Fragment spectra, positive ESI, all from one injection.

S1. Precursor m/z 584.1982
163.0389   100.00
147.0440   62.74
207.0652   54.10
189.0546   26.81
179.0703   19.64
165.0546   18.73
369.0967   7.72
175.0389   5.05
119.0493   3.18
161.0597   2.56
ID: C26H34NO14+; most likely C26H30O14 as [M+NH4]+. No structure assigned. (p = 1.00). Eluted at 4.7 min.
Annotated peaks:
  147.0440 C9H7O2+
  163.0389 C9H7O3+
  165.0546 C9H9O3+
  175.0389 C10H7O3+
  179.0703 C10H11O3+
  189.0546 C11H9O3+
  207.0652 C11H11O4+
Structure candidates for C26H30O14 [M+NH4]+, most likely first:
  10-O-Caffeoyl-6-epiferetoside, COC(=O)C1=COC(OC2OC(CO)C(O)C(O)C2O)C2C(COC(=O)C=Cc3ccc(O)c(O)c3)=CC(O)C12 0.22
  COC(=O)C1=COC(OC2OC(CO)C(O)C(O)C2O)C2C(CO)=CC(OC(=O)C=Cc3ccc(O)c(O)c3)C12 (in silico) 0.09
  COC(=O)C1=COC(OC2OC(CO)C(O)C(O)C2O)C2C1C=CC2(O)COC(=O)C=Cc1ccc(O)c(O)c1 (in silico) 0.06
  none of these 0.63

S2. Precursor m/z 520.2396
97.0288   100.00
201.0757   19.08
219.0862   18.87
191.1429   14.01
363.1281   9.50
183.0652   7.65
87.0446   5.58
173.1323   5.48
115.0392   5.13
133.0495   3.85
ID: C23H38NO12+; most likely C23H34O12 as [M+NH4]+. No structure assigned. (p = 0.98). Eluted at 4.8 min.
Annotated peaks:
  87.0446 C4H7O2+
  97.0288 C5H5O2+
  115.0392 C5H7O3+
  173.1323 C13H17+
  183.0652 C9H11O4+
  191.1429 C13H19O+
  201.0757 C9H13O5+
  219.0862 C9H15O6+
  363.1281 C15H23O10+

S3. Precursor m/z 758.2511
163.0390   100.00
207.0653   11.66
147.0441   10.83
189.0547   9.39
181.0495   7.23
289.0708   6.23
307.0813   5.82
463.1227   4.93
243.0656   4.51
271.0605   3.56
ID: C33H44NO19+; most likely C33H40O19 as [M+NH4]+. No structure assigned. (p = 0.95). Eluted at 4.1 min.
Annotated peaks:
  147.0441 C9H7O2+
  163.0390 C9H7O3+
  181.0495 C9H9O4+
  189.0547 C11H9O3+
  207.0653 C11H11O4+
  243.0656 C14H11O4+
  289.0708 C15H13O6+
  307.0813 C15H15O7+
  463.1227 C22H23O11+

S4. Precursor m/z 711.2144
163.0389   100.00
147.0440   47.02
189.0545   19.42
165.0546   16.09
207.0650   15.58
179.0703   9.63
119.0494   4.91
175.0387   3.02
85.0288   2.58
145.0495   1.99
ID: Composition C32H39O18+; not identified further. (p = 0.98). Eluted at 4.3 min.
Annotated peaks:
  119.0494 C8H7O+
  147.0440 C9H7O2+
  163.0389 C9H7O3+
  165.0546 C9H9O3+
  179.0703 C10H11O3+
  189.0545 C11H9O3+
  207.0650 C11H11O4+

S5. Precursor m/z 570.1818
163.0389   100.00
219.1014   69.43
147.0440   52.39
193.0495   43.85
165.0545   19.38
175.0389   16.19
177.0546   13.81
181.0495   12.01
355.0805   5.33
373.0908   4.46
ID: C25H32NO14+; most likely C25H28O14 as [M+NH4]+. No structure assigned. (p = 1.00). Eluted at 4.2 min.
Annotated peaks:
  147.0440 C9H7O2+
  163.0389 C9H7O3+
  165.0545 C9H9O3+
  175.0389 C10H7O3+
  177.0546 C10H9O3+
  181.0495 C9H9O4+
  193.0495 C10H9O4+
  219.1014 C13H15O3+
  373.0908 C19H17O8+
Structure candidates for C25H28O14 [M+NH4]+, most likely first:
  O=C(C=Cc1ccc(O)c(O)c1)OCC1=CC(O)C2C(C(=O)O)=COC(OC3OC(CO)C(O)C(O)C3O)C12 (in silico) 0.11
  none of these 0.89

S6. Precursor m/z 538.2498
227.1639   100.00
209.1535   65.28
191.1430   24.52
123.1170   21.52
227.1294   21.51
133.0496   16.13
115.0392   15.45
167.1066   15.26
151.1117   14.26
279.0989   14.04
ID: C23H40NO13+; most likely C23H36O13 as [M+NH4]+. No structure assigned. (p = 0.99). Eluted at 3.8 min.
Annotated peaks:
  115.0392 C5H7O3+
  123.1170 C9H15+
  133.0496 C5H9O4+
  151.1117 C10H15O+
  167.1066 C10H15O2+
  191.1430 C13H19O+
  209.1535 C13H21O2+
  227.1639 C13H23O3+

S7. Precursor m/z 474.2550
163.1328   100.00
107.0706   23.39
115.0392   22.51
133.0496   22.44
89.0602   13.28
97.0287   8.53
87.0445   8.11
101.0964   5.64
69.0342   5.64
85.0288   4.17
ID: C19H40NO12+; most likely C19H36O12 as [M+NH4]+. No structure assigned. (p = 0.99). Eluted at 4.2 min.
Annotated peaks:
  69.0342 C4H5O+
  85.0288 C4H5O2+
  87.0445 C4H7O2+
  89.0602 C4H9O2+
  97.0287 C5H5O2+
  101.0964 C6H13O+
  107.0706 C4H11O3+
  115.0392 C5H7O3+
  133.0496 C5H9O4+
  163.1328 C8H19O3+

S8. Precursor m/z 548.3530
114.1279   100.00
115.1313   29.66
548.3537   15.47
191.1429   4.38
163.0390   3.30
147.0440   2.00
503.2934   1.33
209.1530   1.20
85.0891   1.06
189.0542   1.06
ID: Unknown. Eluted at 4.8 min.

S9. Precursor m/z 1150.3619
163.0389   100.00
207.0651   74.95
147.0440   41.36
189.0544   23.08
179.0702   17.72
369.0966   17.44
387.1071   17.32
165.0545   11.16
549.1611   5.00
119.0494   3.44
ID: C52H64NO28+; most likely C26H30O14 as [2M+NH4]+. No structure assigned. This ion alone may not settle the call. (p = 0.93). Eluted at 4.7 min.
Annotated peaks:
  147.0440 C9H7O2+
  163.0389 C9H7O3+
  165.0545 C9H9O3+
  179.0702 C10H11O3+
  189.0544 C11H9O3+
  207.0651 C11H11O4+
  369.0966 C20H17O7+
  387.1071 C20H19O8+

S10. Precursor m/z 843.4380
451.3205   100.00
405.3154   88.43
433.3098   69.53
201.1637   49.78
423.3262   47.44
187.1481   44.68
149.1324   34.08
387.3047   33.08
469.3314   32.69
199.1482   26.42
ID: C42H67O17+; most likely C42H66O17 as [M+H]+. No structure assigned. (p = 0.97). Eluted at 5.1 min.
Annotated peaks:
  149.1324 C11H17+
  187.1481 C14H19+
  199.1482 C15H19+
  201.1637 C15H21+
  387.3047 C29H39+
  405.3154 C29H41O+
  423.3262 C29H43O2+
  433.3098 C30H41O2+
  451.3205 C30H43O3+
  469.3314 C30H45O4+

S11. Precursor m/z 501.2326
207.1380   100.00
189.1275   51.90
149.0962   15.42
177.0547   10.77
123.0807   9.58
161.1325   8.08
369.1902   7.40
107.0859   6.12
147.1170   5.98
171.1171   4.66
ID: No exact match. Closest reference: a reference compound, CC1=CC(=O)CC(C)(C)C1CCC(C)OC1OC(COC2OCC(O)C(O)C2O)C(O)C(O)C1O ([M+H]+ 505.2643), shifted by -4.0313 (-H4). Ion C24H37O11+, neutral C24H36O11. Treat the relationship as a lead only. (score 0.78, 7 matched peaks). Eluted at 3.8 min.
Annotated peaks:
  171.1171 C13H15+
  177.0547 C10H9O3+
  189.1275 C13H17O+
  207.1380 C13H19O2+
  369.1902 C19H29O7+

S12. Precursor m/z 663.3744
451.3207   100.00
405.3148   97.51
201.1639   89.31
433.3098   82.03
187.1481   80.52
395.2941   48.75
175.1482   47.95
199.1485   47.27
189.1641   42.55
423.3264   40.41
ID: Composition C36H55O11+; not identified further. (p = 1.00). Eluted at 5.1 min.
Annotated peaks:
  175.1482 C13H19+
  187.1481 C14H19+
  189.1641 C14H21+
  199.1485 C15H19+
  201.1639 C15H21+
  395.2941 C27H39O2+
  405.3148 C29H41O+
  423.3264 C29H43O2+
  433.3098 C30H41O2+
  451.3207 C30H43O3+

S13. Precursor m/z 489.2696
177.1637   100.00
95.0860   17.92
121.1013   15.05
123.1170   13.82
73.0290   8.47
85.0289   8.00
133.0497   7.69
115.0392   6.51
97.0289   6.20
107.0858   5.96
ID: Composition C24H41O10+; not identified further. (p = 1.00). Eluted at 4.4 min.
Annotated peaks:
  73.0290 C3H5O2+
  85.0289 C4H5O2+
  95.0860 C7H11+
  97.0289 C5H5O2+
  107.0858 C8H11+
  115.0392 C5H7O3+
  121.1013 C9H13+
  123.1170 C9H15+
  133.0497 C5H9O4+
  177.1637 C13H21+

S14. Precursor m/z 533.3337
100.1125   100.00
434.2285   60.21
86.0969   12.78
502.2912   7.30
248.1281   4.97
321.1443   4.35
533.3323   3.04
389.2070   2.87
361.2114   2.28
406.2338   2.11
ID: C28H45N4O6+; most likely C28H44N4O6 as [M+H]+. No structure assigned. (p = 0.98). Eluted at 4.8 min.
Annotated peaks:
  86.0969 C5H12N+
  100.1125 C6H14N+
  248.1281 C14H18NO3+
  321.1443 C16H21N2O5+
  434.2285 C22H32N3O6+
  502.2912 C27H40N3O6+
  533.3323 precursor
Structure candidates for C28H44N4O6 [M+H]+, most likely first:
  CCC(C)C(NC)C(=O)NC1C(=O)NC(CC(C)C)C(=O)NC(C(=O)O)Cc2ccc(cc2)OC1C(C)C (in silico) 0.06
  CNC(CC(C)C)C(=O)NC1C(=O)NC(CC(C)C)C(=O)NC(C(=O)O)Cc2ccc(cc2)OC1C(C)C (in silico) 0.04
  none of these 0.90

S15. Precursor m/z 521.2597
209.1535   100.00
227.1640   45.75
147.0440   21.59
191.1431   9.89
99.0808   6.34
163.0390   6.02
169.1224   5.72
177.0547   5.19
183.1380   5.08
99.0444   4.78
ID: Composition C24H41O12+; not identified further. (p = 1.00). Eluted at 4.1 min.
Annotated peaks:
  99.0444 C5H7O2+
  99.0808 C6H11O+
  147.0440 C9H7O2+
  163.0390 C9H7O3+
  169.1224 C10H17O2+
  177.0547 C10H9O3+
  183.1380 C11H19O2+
  191.1431 C13H19O+
  209.1535 C13H21O2+
  227.1640 C13H23O3+

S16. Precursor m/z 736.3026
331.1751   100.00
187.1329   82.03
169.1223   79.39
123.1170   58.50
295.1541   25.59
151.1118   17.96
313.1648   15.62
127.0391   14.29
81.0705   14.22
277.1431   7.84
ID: C32H50NO18+; most likely C32H46O18 as [M+NH4]+. No structure assigned. (p = 0.95). Eluted at 4.6 min.
Annotated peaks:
  81.0705 C6H9+
  123.1170 C9H15+
  127.0391 C6H7O3+
  151.1118 C10H15O+
  169.1223 C10H17O2+
  187.1329 C10H19O3+
  277.1431 C16H21O4+
  295.1541 C16H23O5+
  313.1648 C16H25O6+
  331.1751 C16H27O7+

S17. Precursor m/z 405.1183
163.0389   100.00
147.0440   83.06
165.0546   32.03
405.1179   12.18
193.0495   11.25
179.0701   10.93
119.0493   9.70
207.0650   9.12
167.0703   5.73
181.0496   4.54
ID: C20H21O9+; most likely C20H20O9 as [M+H]+. No structure assigned. (p = 0.85). Eluted at 5.0 min.
Annotated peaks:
  119.0493 C8H7O+
  147.0440 C9H7O2+
  163.0389 C9H7O3+
  165.0546 C9H9O3+
  167.0703 C9H11O3+
  179.0701 C10H11O3+
  181.0496 C9H9O4+
  193.0495 C10H9O4+
  207.0650 C11H11O4+
  405.1179 precursor

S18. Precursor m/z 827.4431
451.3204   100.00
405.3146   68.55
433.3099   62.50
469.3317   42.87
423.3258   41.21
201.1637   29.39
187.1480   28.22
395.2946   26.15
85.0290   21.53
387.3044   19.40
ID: C42H67O16+; most likely C42H66O16 as [M+H]+. No structure assigned. (p = 0.98). Eluted at 5.0 min.
Annotated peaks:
  85.0290 C4H5O2+
  187.1480 C14H19+
  201.1637 C15H21+
  387.3044 C29H39+
  395.2946 C27H39O2+
  405.3146 C29H41O+
  423.3258 C29H43O2+
  433.3099 C30H41O2+
  451.3204 C30H43O3+
  469.3317 C30H45O4+

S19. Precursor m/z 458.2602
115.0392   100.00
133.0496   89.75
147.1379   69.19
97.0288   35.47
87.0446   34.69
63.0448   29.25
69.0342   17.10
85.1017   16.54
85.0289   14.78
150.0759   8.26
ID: C19H40NO11+; most likely C19H36O11 as [M+NH4]+. No structure assigned. (p = 0.98). Eluted at 5.0 min.
Annotated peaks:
  63.0448 C2H7O2+
  69.0342 C4H5O+
  85.0289 C4H5O2+
  85.1017 C6H13+
  87.0446 C4H7O2+
  97.0288 C5H5O2+
  115.0392 C5H7O3+
  133.0496 C5H9O4+
  147.1379 C8H19O2+
  150.0759 C5H12NO4+

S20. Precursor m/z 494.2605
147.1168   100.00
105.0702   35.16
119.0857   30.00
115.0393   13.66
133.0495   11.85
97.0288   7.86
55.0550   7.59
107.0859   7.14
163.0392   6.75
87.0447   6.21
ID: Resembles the [M+NH4]+ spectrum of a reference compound (CC(=CCC(COC1OC(CO)C(O)C(O)C1O)C(C)C(=O)O)CC1CC(C)C(=O)O1, m/z 464.2490); the precursor differs by +CH2O. Likely C22H36O11, observed as [M+NH4]+. Treat the relationship as a lead only. Eluted at 4.5 min.
Annotated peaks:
  55.0550 C4H7+
  87.0447 C4H7O2+
  105.0702 C8H9+
  107.0859 C8H11+
  115.0393 C5H7O3+
  119.0857 C9H11+
  147.1168 C11H15+

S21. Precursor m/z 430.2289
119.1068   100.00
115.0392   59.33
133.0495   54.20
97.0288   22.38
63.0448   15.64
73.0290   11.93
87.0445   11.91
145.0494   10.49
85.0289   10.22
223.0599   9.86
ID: C17H36NO11+; most likely C17H32O11 as [M+NH4]+. No structure assigned. (p = 0.96). Eluted at 4.0 min.
Annotated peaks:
  63.0448 C2H7O2+
  73.0290 C3H5O2+
  85.0289 C4H5O2+
  87.0445 C4H7O2+
  97.0288 C5H5O2+
  115.0392 C5H7O3+
  119.1068 C6H15O2+
  133.0495 C5H9O4+
  145.0494 C6H9O4+
  223.0599 C11H11O5+

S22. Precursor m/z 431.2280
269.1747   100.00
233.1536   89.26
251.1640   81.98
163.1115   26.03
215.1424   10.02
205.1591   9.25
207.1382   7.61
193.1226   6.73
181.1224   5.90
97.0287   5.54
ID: C21H35O9+; most likely C21H34O9 as [M+H]+. No structure assigned. (p = 0.93). Eluted at 4.4 min.
Annotated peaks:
  97.0287 C5H5O2+
  163.1115 C11H15O+
  181.1224 C11H17O2+
  193.1226 C12H17O2+
  205.1591 C14H21O+
  207.1382 C13H19O2+
  215.1424 C15H19O+
  233.1536 C15H21O2+
  251.1640 C15H23O3+
  269.1747 C15H25O4+
Structure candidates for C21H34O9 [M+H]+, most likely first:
  CC1=C2CC(=O)C(C)C2CC(O)(C(C)(C)O)C(OC2OC(CO)C(O)C(O)C2O)C1 0.08
  CC1=C2CC(O)(C(C)(C)O)C(OC3OC(CO)C(O)C(O)C3O)CCC2C(C)C1=O 0.04
  none of these 0.88

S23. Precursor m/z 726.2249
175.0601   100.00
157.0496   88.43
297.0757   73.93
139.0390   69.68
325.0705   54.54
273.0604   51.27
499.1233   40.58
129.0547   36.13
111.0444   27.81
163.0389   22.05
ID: C32H40NO18+; most likely C32H36O18 as [M+NH4]+. No structure assigned. (p = 0.93). Eluted at 3.7 min.
Annotated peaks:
  111.0444 C6H7O2+
  129.0547 C6H9O3+
  139.0390 C7H7O3+
  157.0496 C7H9O4+
  163.0389 C9H7O3+
  175.0601 C7H11O5+
  273.0604 C11H13O8+
  297.0757 C17H13O5+
  325.0705 C18H13O6+
  499.1233 C25H23O11+
Structure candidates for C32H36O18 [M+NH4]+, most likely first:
  O=C(OC1CC(O)(C(=O)O)CC(O)C1O)C1C(C(=O)OC2CC(O)(C(=O)O)CC(O)C2O)C(c2ccc(O)c(O)c2)C1c1ccc(O)c(O)c1 0.17
  none of these 0.83

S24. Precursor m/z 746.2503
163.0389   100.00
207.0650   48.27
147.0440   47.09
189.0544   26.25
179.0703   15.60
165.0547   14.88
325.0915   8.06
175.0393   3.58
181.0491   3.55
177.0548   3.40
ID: C32H44NO19+; most likely C32H40O19 as [M+NH4]+. No structure assigned. (p = 0.87). Eluted at 4.3 min.
Annotated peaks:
  147.0440 C9H7O2+
  163.0389 C9H7O3+
  165.0547 C9H9O3+
  179.0703 C10H11O3+
  189.0544 C11H9O3+
  207.0650 C11H11O4+
  325.0915 C15H17O8+

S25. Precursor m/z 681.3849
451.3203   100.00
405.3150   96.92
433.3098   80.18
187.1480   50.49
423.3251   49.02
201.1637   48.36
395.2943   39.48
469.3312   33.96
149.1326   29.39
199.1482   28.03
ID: C36H57O12+; most likely C36H56O12 as [M+H]+. No structure assigned. (p = 0.97). Eluted at 5.0 min.
Annotated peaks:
  149.1326 C11H17+
  187.1480 C14H19+
  199.1482 C15H19+
  201.1637 C15H21+
  395.2943 C27H39O2+
  405.3150 C29H41O+
  423.3251 C29H43O2+
  451.3203 C30H43O3+
  469.3312 C30H45O4+

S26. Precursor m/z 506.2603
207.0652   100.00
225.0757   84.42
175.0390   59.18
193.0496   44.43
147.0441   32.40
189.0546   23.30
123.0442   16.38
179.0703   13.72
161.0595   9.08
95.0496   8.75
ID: C23H40NO11+; most likely C23H36O11 as [M+NH4]+. No structure assigned. Class: Prenol lipids. (p = 0.99). Eluted at 5.0 min.
Annotated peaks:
  95.0496 C6H7O+
  123.0442 C7H7O2+
  147.0441 C9H7O2+
  161.0595 C10H9O2+
  175.0390 C10H7O3+
  179.0703 C10H11O3+
  189.0546 C11H9O3+
  193.0496 C10H9O4+
  207.0652 C11H11O4+
  225.0757 C11H13O5+

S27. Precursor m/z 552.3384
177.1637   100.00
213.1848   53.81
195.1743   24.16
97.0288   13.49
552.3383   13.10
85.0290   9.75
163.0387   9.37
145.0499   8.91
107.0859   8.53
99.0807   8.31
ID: C26H50NO11+; most likely C26H46O11 as [M+NH4]+. No structure assigned. (p = 0.92). Eluted at 4.4 min.
Annotated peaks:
  85.0290 C4H5O2+
  97.0288 C5H5O2+
  99.0807 C6H11O+
  107.0859 C8H11+
  145.0499 C6H9O4+
  163.0387 C9H7O3+
  177.1637 C13H21+
  195.1743 C13H23O+
  213.1848 C13H25O2+
  552.3383 precursor
Structure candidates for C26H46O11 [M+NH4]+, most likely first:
  CC1=C(CCC(C)OC2OC(CO)C(O)C(O)C2O)C(C)(C)CC(OC2OC(CO)C(O)C(C)C2O)C1 0.39
  none of these 0.61

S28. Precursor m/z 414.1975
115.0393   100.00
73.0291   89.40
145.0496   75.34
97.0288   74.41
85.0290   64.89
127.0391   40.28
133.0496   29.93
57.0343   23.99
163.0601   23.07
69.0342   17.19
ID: C16H32NO11+; most likely C16H28O11 as [M+NH4]+. No structure assigned. (p = 1.00). Eluted at 3.7 min.
Annotated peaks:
  57.0343 C3H5O+
  69.0342 C4H5O+
  73.0291 C3H5O2+
  85.0290 C4H5O2+
  97.0288 C5H5O2+
  115.0393 C5H7O3+
  127.0391 C6H7O3+
  133.0496 C5H9O4+
  145.0496 C6H9O4+
  163.0601 C6H11O5+
Structure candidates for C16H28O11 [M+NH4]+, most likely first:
  CC(C)CC(=O)OC1OC(COC2OCC(O)C(O)C2O)C(O)C(O)C1O (in silico) 0.13
  CCC(C)C(=O)OC1OC(COC2OCC(O)C(O)C2O)C(O)C(O)C1O 0.06
  none of these 0.81

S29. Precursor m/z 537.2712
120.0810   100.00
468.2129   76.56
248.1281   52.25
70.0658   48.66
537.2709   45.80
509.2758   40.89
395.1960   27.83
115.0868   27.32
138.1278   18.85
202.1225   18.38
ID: C29H37N4O6+; most likely C29H36N4O6 as [M+H]+. No structure assigned. (p = 0.98). Eluted at 4.6 min.
Annotated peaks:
  70.0658 C4H8N+
  115.0868 C5H11N2O+
  120.0810 C8H10N+
  138.1278 C9H16N+
  202.1225 C13H16NO+
  248.1281 C14H18NO3+
  395.1960 C23H27N2O4+
  468.2129 C25H30N3O6+
  509.2758 C28H37N4O5+
  537.2709 precursor

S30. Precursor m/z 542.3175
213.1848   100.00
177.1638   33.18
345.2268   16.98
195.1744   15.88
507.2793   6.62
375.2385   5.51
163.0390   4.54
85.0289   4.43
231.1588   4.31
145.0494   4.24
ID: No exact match. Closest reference: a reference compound, CC1CCC2(O1)C(C)(C)CC(OC1OC(COC3OCC(O)(CO)C3O)C(O)C(O)C1O)CC2(C)O ([M+NH4]+ 540.3015), shifted by +2.0157 (+H2). So [M+NH4]+ of C24H44O12. The scaffold is a hypothesis. Eluted at 4.4 min.
Annotated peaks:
  85.0289 C4H5O2+
  145.0494 C6H9O4+
  177.1638 C13H21+
  195.1744 C13H23O+
  213.1848 C13H25O2+
  345.2268 C18H33O6+
  375.2385 C19H35O7+
  507.2793 C24H43O11+

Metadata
Organism or sample type: Gardenia jasminoides
Instrument: Orbitrap Fusion
Setting: botanical garden, adult live plants
Material: leaf
Dataset: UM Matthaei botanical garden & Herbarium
